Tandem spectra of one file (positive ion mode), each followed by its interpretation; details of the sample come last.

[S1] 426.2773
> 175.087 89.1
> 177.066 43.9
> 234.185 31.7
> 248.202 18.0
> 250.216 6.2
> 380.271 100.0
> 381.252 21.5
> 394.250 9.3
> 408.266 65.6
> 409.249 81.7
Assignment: Composition C25H36N3O3+; not identified further. Eluted at 2001 s.
Peaks:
- 175.087 = C10H11N2O+
- 177.066 = C9H9N2O2+
- 248.202 = C16H26NO+
- 380.271 = C24H34N3O+
- 394.250 = C24H32N3O2+
- 408.266 = C25H34N3O2+

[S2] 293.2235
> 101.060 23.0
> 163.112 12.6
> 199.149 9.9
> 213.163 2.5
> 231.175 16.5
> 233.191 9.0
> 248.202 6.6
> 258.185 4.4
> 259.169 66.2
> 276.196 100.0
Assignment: No annotation. Eluted at 2013 s.

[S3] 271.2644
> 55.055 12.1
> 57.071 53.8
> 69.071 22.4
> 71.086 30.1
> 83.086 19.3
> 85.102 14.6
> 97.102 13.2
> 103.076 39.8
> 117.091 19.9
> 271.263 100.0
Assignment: C17H35O2+; most likely C17H34O2 as [M+H]+. No structure assigned. Class: Fatty Acyls. Eluted at 2016 s.
Possible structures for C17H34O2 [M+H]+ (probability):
- 0.38 Methyl hexadecanoate, CCCCCCCCCCCCCCCC(=O)OC
- 0.62 other
Peaks:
- 55.055 = C4H7+
- 57.071 = C4H9+
- 69.071 = C5H9+
- 71.086 = C5H11+
- 83.086 = C6H11+
- 85.102 = C6H13+
- 97.102 = C7H13+
- 103.076 = C5H11O2+
- 117.091 = C6H13O2+
- 271.263 = C17H35O2+ (precursor)

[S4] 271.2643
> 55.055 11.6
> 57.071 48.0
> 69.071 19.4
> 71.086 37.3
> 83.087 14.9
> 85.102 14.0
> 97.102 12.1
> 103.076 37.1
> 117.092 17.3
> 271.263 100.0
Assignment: C17H35O2+; most likely C17H34O2 as [M+H]+. No structure assigned. Class: Fatty Acyls. Eluted at 2013 s.
Possible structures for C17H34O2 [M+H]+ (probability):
- 0.38 Methyl hexadecanoate, CCCCCCCCCCCCCCCC(=O)OC
- 0.62 other
Peaks:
- 55.055 = C4H7+
- 57.071 = C4H9+
- 69.071 = C5H9+
- 71.086 = C5H11+
- 83.087 = C6H11+
- 85.102 = C6H13+
- 97.102 = C7H13+
- 103.076 = C5H11O2+
- 117.092 = C6H13O2+
- 271.263 = C17H35O2+ (precursor)

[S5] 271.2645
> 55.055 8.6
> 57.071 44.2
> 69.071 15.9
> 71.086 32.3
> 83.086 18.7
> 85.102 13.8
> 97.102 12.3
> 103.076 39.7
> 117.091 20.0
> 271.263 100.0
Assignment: C17H35O2+; most likely C17H34O2 as [M+H]+. No structure assigned. Class: Fatty Acyls. Eluted at 2003 s.
Possible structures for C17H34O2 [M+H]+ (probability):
- 0.38 Methyl hexadecanoate, CCCCCCCCCCCCCCCC(=O)OC
- 0.62 other
Peaks:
- 55.055 = C4H7+
- 57.071 = C4H9+
- 69.071 = C5H9+
- 71.086 = C5H11+
- 83.086 = C6H11+
- 85.102 = C6H13+
- 97.102 = C7H13+
- 103.076 = C5H11O2+
- 117.091 = C6H13O2+
- 271.263 = C17H35O2+ (precursor)

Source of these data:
Organism or sample type: Streptomyces coelicolor
Instrument: Diones UltiMate 3000
Preparation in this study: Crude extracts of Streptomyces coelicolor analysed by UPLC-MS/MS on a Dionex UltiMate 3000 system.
Dataset: Streptomyces data August 2019
Keywords: Streptomyces
Accession: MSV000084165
